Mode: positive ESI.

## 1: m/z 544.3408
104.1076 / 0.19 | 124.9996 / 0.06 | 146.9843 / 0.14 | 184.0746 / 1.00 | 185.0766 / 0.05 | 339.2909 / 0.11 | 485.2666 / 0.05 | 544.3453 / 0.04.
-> The ion is C26H52NNaO7P+. Likely class: Glycerophospholipids. Estimated probability 0.95. RT 399 s.
Peak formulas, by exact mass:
  104.1076: C5H14NO+
  146.9843: C4H4O4P+
  485.2666: C23H43NaO7P+ (C3H9N lost)
  544.3453: C26H52NNaO7P+ precursor

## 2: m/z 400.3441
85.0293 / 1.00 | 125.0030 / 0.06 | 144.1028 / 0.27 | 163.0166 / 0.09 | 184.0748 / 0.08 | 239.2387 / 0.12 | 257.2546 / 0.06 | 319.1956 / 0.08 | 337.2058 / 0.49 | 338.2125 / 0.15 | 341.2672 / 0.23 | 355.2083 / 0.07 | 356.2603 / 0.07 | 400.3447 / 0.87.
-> Level 3: CAR 16:0 | C23H45NO4 | [M+H]+. RT 405 s.
Peak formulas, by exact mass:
  85.0293: C4H5O2+
  144.1028: C7H14NO2+
  239.2387: C16H31O+
  341.2672: C20H37O4+ (C3H9N lost)
  400.3447: C23H46NO4+ precursor

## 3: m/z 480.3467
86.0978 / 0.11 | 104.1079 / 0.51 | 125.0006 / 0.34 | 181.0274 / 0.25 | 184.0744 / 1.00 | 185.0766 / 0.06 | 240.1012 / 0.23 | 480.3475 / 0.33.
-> The ion is C24H51NO6P+. Likely class: Glycerophospholipids. Estimated probability 1.00. RT 407 s.
Peak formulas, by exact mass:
  86.0978: C5H12N+
  104.1079: C5H14NO+
  125.0006: C2H6O4P+
  184.0744: C5H15NO4P+
  480.3475: C24H51NO6P+ precursor

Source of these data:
Sample origin: Homo sapiens
Acquired on: maXis
Material: plasma
Dataset: S aureus infection biomarkers
